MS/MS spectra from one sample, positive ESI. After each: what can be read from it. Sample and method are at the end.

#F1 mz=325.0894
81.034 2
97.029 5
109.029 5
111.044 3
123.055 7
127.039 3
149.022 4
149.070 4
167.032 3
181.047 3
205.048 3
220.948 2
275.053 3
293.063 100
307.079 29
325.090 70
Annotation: Ion C13H18NaO8+, likely [M+Na]+ of C13H18O8; structure open. Eluted at 18 s.
Peak formulas, by exact mass: 97.029 = C5H5O2+ | 109.029 = C6H5O2+ | 149.022 = C6H6NaO3+ | 293.063 = C12H14NaO7+ | 307.079 = C13H16NaO7+ | 325.090 = C13H18NaO8+ (precursor)

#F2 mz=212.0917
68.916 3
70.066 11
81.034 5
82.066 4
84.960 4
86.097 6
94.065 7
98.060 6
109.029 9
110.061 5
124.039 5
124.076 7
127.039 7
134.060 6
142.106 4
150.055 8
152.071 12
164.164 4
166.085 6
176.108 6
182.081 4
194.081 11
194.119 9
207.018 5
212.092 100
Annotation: The ion is C10H14NO4+. Eluted at 30 s.
Peak formulas, by exact mass: 70.066 = C4H8N+ | 81.034 = C5H5O+ | 82.066 = C5H8N+ | 94.065 = C6H8N+ | 98.060 = C5H8NO+ | 109.029 = C6H5O2+ | 110.061 = C6H8NO+ | 124.039 = C6H6NO2+ | 124.076 = C7H10NO+ | 127.039 = C6H7O3+ | 134.060 = C8H8NO+ | 150.055 = C8H8NO2+ | 152.071 = C8H10NO2+ | 182.081 = C9H12NO3+ | 194.081 = C10H12NO3+ | 212.092 = C10H14NO4+ (precursor)

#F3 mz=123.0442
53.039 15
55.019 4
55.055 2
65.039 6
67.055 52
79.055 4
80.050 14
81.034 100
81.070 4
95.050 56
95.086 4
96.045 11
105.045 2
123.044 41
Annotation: The ion is C7H7O2+. May be an in-source fragment. Eluted at 31 s.
Peak formulas, by exact mass: 53.039 = C4H5+ | 55.019 = C3H3O+ | 65.039 = C5H5+ | 67.055 = C5H7+ | 79.055 = C6H7+ | 81.034 = C5H5O+ | 95.050 = C6H7O+ | 123.044 = C7H7O2+ (precursor)

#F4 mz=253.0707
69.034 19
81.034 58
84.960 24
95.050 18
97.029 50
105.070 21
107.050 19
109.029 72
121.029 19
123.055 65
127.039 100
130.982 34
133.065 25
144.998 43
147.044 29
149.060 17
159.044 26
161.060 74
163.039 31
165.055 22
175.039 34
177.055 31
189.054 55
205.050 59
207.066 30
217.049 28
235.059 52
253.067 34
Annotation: The ion is C12H13O6+. Eluted at 19 s.
Peak formulas, by exact mass: 69.034 = C4H5O+ | 81.034 = C5H5O+ | 95.050 = C6H7O+ | 97.029 = C5H5O2+ | 105.070 = C8H9+ | 107.050 = C7H7O+ | 109.029 = C6H5O2+ | 121.029 = C7H5O2+ | 127.039 = C6H7O3+ | 133.065 = C9H9O+ | 147.044 = C9H7O2+ | 149.060 = C9H9O2+ | 159.044 = C10H7O2+ | 161.060 = C10H9O2+ | 163.039 = C9H7O3+ | 165.055 = C9H9O3+ | 175.039 = C10H7O3+ | 177.055 = C10H9O3+ | 189.054 = C11H9O3+ | 205.050 = C11H9O4+ | 207.066 = C11H11O4+

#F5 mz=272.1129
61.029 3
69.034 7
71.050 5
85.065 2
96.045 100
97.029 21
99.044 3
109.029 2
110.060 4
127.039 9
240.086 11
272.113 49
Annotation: The ion is C12H18NO6+. Eluted at 18 s.
Peak formulas, by exact mass: 69.034 = C4H5O+ | 71.050 = C4H7O+ | 96.045 = C5H6NO+ | 97.029 = C5H5O2+ | 127.039 = C6H7O3+ | 240.086 = C11H14NO5+ | 272.113 = C12H18NO6+ (precursor)
Structure candidates, most likely first: 0.12 COC1OC(C[n+]2cccc(O)c2)C(O)C(O)C1O as [M]+ (in silico) | 0.09 COC1OC(CO)C(O)C(O)C1n1ccc(=O)cc1 as [M+H]+ | 0.04 6-(hydroxymethyl)-2-methoxy-5-pyridin-2-yloxyoxane-3,4-diol, COC1OC(CO)C(Oc2ccccn2)C(O)C1O as [M+H]+ | 0.75 not listed

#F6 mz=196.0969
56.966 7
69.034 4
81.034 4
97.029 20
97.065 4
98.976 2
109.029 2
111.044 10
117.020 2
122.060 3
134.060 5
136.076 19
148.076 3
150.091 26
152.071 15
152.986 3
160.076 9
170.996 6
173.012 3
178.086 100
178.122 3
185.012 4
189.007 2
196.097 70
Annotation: The ion is C10H14NO3+. Eluted at 17 s.
Peak formulas, by exact mass: 97.029 = C5H5O2+ | 97.065 = C6H9O+ | 111.044 = C6H7O2+ | 134.060 = C8H8NO+ | 136.076 = C8H10NO+ | 150.091 = C9H12NO+ | 152.071 = C8H10NO2+ | 160.076 = C10H10NO+ | 178.086 = C10H12NO2+ | 196.097 = C10H14NO3+ (precursor)
Structure candidates for C10H13NO3 [M+H]+, most likely first: 0.05 2-(4-hydroxyanilino)butanoic acid, CCC(Nc1ccc(O)cc1)C(=O)O | 0.05 3-(4-hydroxyanilino)butanoic acid, CC(CC(=O)O)Nc1ccc(O)cc1 | 0.03 2-(4-hydroxyanilino)-2-methylpropanoic acid, CC(C)(Nc1ccc(O)cc1)C(=O)O | 0.87 not listed

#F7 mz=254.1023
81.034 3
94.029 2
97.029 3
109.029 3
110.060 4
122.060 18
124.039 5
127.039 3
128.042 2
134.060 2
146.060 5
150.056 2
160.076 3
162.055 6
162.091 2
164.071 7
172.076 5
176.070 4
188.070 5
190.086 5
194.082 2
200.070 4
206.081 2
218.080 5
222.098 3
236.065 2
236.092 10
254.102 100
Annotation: The ion is C12H16NO5+. Eluted at 21 s.
Peak formulas, by exact mass: 81.034 = C5H5O+ | 94.029 = C5H4NO+ | 97.029 = C5H5O2+ | 109.029 = C6H5O2+ | 110.060 = C6H8NO+ | 122.060 = C7H8NO+ | 124.039 = C6H6NO2+ | 127.039 = C6H7O3+ | 134.060 = C8H8NO+ | 146.060 = C9H8NO+ | 150.056 = C8H8NO2+ | 160.076 = C10H10NO+ | 162.055 = C9H8NO2+ | 162.091 = C10H12NO+ | 164.071 = C9H10NO2+ | 172.076 = C11H10NO+ | 176.070 = C10H10NO2+ | 188.070 = C11H10NO2+ | 190.086 = C11H12NO2+ | 194.082 = C10H12NO3+ | 206.081 = C11H12NO3+ | 236.092 = C12H14NO4+ | 254.102 = C12H16NO5+ (precursor)

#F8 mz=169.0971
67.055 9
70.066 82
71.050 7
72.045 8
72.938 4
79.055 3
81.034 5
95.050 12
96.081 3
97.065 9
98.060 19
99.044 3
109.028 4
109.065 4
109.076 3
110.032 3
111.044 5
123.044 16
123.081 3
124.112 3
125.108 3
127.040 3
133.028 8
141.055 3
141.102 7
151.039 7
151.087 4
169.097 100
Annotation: The ion is C8H13N2O2+. May be an in-source fragment. Eluted at 29 s.
Peak formulas, by exact mass: 67.055 = C5H7+ | 70.066 = C4H8N+ | 71.050 = C4H7O+ | 72.045 = C3H6NO+ | 81.034 = C5H5O+ | 95.050 = C6H7O+ | 97.065 = C6H9O+ | 98.060 = C5H8NO+ | 109.028 = C6H5O2+ | 109.065 = C7H9O+ | 111.044 = C6H7O2+ | 123.044 = C7H7O2+ | 141.102 = C7H13N2O+ | 151.087 = C8H11N2O+ | 169.097 = C8H13N2O2+ (precursor)

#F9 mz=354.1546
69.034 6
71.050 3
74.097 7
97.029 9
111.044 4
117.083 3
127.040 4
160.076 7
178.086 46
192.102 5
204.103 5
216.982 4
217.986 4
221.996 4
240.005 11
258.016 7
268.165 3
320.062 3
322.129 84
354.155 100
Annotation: The ion is C17H24NO7+. Eluted at 24 s.
Peak formulas, by exact mass: 69.034 = C4H5O+ | 71.050 = C4H7O+ | 74.097 = C4H12N+ | 97.029 = C5H5O2+ | 111.044 = C6H7O2+ | 127.040 = C6H7O3+ | 160.076 = C10H10NO+ | 178.086 = C10H12NO2+ | 192.102 = C11H14NO2+ | 204.103 = C12H14NO2+ | 322.129 = C16H20NO6+ | 354.155 = C17H24NO7+ (precursor)

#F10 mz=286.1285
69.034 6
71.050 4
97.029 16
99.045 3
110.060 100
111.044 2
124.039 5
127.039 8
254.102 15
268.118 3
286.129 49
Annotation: Ion C13H20NO6+, likely [M+H]+ of C13H19NO6; structure open. Eluted at 19 s.
Peak formulas, by exact mass: 69.034 = C4H5O+ | 71.050 = C4H7O+ | 97.029 = C5H5O2+ | 110.060 = C6H8NO+ | 124.039 = C6H6NO2+ | 127.039 = C6H7O3+ | 254.102 = C12H16NO5+ | 286.129 = C13H20NO6+ (precursor)
Structure candidates for C13H19NO6 [M+H]+, most likely first: 0.05 COC1C(CO)OC(Oc2ccc(N)cc2)C(O)C1O | 0.04 2-(4-aminophenoxy)-6-(methoxymethyl)oxane-3,4,5-triol, COCC1OC(Oc2ccc(N)cc2)C(O)C(O)C1O | 0.04 COC1C(O)C(CO)OC(Oc2ccc(N)cc2)C1O | 0.87 not listed

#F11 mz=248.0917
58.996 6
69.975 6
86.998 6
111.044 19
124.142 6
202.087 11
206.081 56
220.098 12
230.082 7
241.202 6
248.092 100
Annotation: The ion is C13H14NO4+. Eluted at 34 s.
Peak formulas, by exact mass: 111.044 = C6H7O2+ | 202.087 = C12H12NO2+ | 206.081 = C11H12NO3+ | 220.098 = C12H14NO3+ | 230.082 = C13H12NO3+ | 248.092 = C13H14NO4+ (precursor)

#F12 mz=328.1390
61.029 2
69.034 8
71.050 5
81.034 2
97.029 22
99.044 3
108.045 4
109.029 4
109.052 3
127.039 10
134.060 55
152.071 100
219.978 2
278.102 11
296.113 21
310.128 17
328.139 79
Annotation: The ion is C15H22NO7+. Eluted at 18 s.
Peak formulas, by exact mass: 69.034 = C4H5O+ | 71.050 = C4H7O+ | 97.029 = C5H5O2+ | 127.039 = C6H7O3+ | 134.060 = C8H8NO+ | 152.071 = C8H10NO2+ | 278.102 = C14H16NO5+ | 296.113 = C14H18NO6+ | 310.128 = C15H20NO6+ | 328.139 = C15H22NO7+ (precursor)

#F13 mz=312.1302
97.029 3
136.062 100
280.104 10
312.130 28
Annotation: Ion C12H18N5O5+, likely [M+H]+ of C12H17N5O5; structure open. Eluted at 17 s.
Peak formulas, by exact mass: 136.062 = C5H6N5+ | 280.104 = C11H14N5O4+ | 312.130 = C12H18N5O5+ (precursor)

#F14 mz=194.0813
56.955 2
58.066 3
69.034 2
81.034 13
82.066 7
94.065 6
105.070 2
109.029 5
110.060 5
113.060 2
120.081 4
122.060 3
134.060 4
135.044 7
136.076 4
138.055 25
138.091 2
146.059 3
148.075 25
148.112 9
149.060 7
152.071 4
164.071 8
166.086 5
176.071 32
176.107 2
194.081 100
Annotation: The ion is C10H12NO3+. Eluted at 22 s.
Peak formulas, by exact mass: 58.066 = C3H8N+ | 69.034 = C4H5O+ | 81.034 = C5H5O+ | 82.066 = C5H8N+ | 94.065 = C6H8N+ | 105.070 = C8H9+ | 109.029 = C6H5O2+ | 110.060 = C6H8NO+ | 113.060 = C6H9O2+ | 120.081 = C8H10N+ | 122.060 = C7H8NO+ | 134.060 = C8H8NO+ | 135.044 = C8H7O2+ | 136.076 = C8H10NO+ | 138.055 = C7H8NO2+ | 138.091 = C8H12NO+ | 148.075 = C9H10NO+ | 149.060 = C9H9O2+ | 152.071 = C8H10NO2+ | 164.071 = C9H10NO2+ | 176.071 = C10H10NO2+ | 194.081 = C10H12NO3+ (precursor)

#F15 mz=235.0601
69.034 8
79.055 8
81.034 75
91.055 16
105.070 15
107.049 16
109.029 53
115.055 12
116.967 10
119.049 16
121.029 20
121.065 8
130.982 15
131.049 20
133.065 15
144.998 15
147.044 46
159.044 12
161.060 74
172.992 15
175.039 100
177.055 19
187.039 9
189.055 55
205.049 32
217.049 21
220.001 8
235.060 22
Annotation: The ion is C12H11O5+. Eluted at 28 s.
Peak formulas, by exact mass: 69.034 = C4H5O+ | 79.055 = C6H7+ | 81.034 = C5H5O+ | 91.055 = C7H7+ | 105.070 = C8H9+ | 107.049 = C7H7O+ | 109.029 = C6H5O2+ | 115.055 = C9H7+ | 119.049 = C8H7O+ | 121.029 = C7H5O2+ | 121.065 = C8H9O+ | 131.049 = C9H7O+ | 133.065 = C9H9O+ | 147.044 = C9H7O2+ | 159.044 = C10H7O2+ | 161.060 = C10H9O2+ | 175.039 = C10H7O3+ | 177.055 = C10H9O3+ | 187.039 = C11H7O3+ | 189.055 = C11H9O3+ | 205.049 = C11H9O4+ | 217.049 = C12H9O4+ | 235.060 = C12H11O5+ (precursor)

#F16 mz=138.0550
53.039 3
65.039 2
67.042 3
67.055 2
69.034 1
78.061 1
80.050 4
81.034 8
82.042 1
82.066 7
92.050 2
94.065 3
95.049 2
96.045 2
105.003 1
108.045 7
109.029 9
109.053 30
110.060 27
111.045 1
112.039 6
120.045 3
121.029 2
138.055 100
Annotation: The ion is C7H8NO2+. Eluted at 28 s.
Peak formulas, by exact mass: 53.039 = C4H5+ | 65.039 = C5H5+ | 67.055 = C5H7+ | 80.050 = C5H6N+ | 81.034 = C5H5O+ | 82.066 = C5H8N+ | 92.050 = C6H6N+ | 94.065 = C6H8N+ | 95.049 = C6H7O+ | 96.045 = C5H6NO+ | 108.045 = C6H6NO+ | 109.029 = C6H5O2+ | 109.053 = C6H7NO+• | 110.060 = C6H8NO+ | 112.039 = C5H6NO2+ | 120.045 = C7H6NO+ | 121.029 = C7H5O2+ | 138.055 = C7H8NO2+ (precursor)

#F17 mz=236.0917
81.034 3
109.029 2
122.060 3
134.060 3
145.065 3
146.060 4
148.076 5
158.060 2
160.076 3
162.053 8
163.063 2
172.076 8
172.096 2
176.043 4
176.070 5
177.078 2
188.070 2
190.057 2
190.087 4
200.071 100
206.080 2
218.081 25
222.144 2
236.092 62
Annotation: The ion is C12H14NO4+. Eluted at 28 s.
Peak formulas, by exact mass: 146.060 = C9H8NO+ | 148.076 = C9H10NO+ | 172.076 = C11H10NO+ | 176.070 = C10H10NO2+ | 200.071 = C12H10NO2+ | 218.081 = C12H12NO3+ | 236.092 = C12H14NO4+ (precursor)

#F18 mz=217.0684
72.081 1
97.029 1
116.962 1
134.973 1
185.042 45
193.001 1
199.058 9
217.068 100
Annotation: Ion C7H14NaO6+, likely [M+Na]+ of C7H14O6; structure open. Eluted at 17 s.
Peak formulas, by exact mass: 185.042 = C6H10NaO5+ | 199.058 = C7H12NaO5+ | 217.068 = C7H14NaO6+ (precursor)
Structure candidates for C7H14O6 [M+Na]+, most likely first: 0.06 Methyl beta-galactoside, COC1OC(CO)C(O)C(O)C1O | 0.03 methyl alpha-fructofuranoside, COC1(CO)OC(CO)C(O)C1O | 0.03 3-O-Methyl-d-glucose, COC(C(O)C=O)C(O)C(O)CO | 0.88 not listed

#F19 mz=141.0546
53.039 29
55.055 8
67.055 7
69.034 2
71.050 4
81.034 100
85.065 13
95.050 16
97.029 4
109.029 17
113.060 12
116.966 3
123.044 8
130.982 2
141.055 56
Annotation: Ion C7H9O3+, likely [M+H]+ of C7H8O3; structure open. Eluted at 22 s.
Peak formulas, by exact mass: 53.039 = C4H5+ | 55.055 = C4H7+ | 67.055 = C5H7+ | 81.034 = C5H5O+ | 85.065 = C5H9O+ | 95.050 = C6H7O+ | 109.029 = C6H5O2+ | 113.060 = C6H9O2+ | 123.044 = C7H7O2+ | 141.055 = C7H9O3+ (precursor)
Structure candidates for C7H8O3 [M+H]+, most likely first: 0.10 COCc1ccc(C=O)o1 | 0.04 4-methoxycyclohex-4-ene-1,2-dione, COC1=CCC(=O)C(=O)C1 | 0.03 4-methoxycyclohex-4-ene-1,3-dione, COC1=CCC(=O)CC1=O | 0.83 not listed

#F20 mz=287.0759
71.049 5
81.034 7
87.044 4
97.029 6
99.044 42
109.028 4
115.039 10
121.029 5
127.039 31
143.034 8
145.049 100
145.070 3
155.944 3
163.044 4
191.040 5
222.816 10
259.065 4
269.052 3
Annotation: Ion formula probably C12H15O8+. Eluted at 25 s.
Peak formulas, by exact mass: 71.049 = C4H7O+ | 81.034 = C5H5O+ | 87.044 = C4H7O2+ | 97.029 = C5H5O2+ | 99.044 = C5H7O2+ | 115.039 = C5H7O3+ | 121.029 = C7H5O2+ | 127.039 = C6H7O3+ | 143.034 = C6H7O4+ | 145.049 = C6H9O4+

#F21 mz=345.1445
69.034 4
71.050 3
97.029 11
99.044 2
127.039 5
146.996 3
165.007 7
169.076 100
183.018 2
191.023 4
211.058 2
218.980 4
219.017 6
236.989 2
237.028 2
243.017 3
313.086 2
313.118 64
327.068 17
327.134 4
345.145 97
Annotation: Ion C18H21N2O5+, likely [M+H]+ of C18H20N2O5; structure open. Eluted at 18 s.
Peak formulas, by exact mass: 97.029 = C5H5O2+ | 127.039 = C6H7O3+ | 169.076 = C11H9N2+ | 313.118 = C17H17N2O4+ | 345.145 = C18H21N2O5+ (precursor)

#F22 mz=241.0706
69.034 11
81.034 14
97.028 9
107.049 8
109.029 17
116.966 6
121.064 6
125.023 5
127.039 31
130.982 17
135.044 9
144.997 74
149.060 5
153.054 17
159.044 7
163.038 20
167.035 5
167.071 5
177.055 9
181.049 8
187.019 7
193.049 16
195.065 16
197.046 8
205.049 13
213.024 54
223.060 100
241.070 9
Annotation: The ion is C11H13O6+. Eluted at 27 s.
Peak formulas, by exact mass: 69.034 = C4H5O+ | 81.034 = C5H5O+ | 97.028 = C5H5O2+ | 107.049 = C7H7O+ | 109.029 = C6H5O2+ | 121.064 = C8H9O+ | 125.023 = C6H5O3+ | 127.039 = C6H7O3+ | 135.044 = C8H7O2+ | 149.060 = C9H9O2+ | 153.054 = C8H9O3+ | 159.044 = C10H7O2+ | 163.038 = C9H7O3+ | 167.035 = C8H7O4+ | 167.071 = C9H11O3+ | 177.055 = C10H9O3+ | 181.049 = C9H9O4+ | 193.049 = C10H9O4+ | 205.049 = C11H9O4+ | 223.060 = C11H11O5+ | 241.070 = C11H13O6+ (precursor)

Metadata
The study covers: Botrytis cinerea, Bacillus subtilis
Instrument: Q Exactive HF
Preparation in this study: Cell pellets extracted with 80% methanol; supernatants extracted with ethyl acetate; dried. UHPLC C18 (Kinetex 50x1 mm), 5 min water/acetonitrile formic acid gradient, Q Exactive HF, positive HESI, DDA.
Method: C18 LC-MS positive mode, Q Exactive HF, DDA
Study: Botrytis-Bacillus - Interaction
Keywords: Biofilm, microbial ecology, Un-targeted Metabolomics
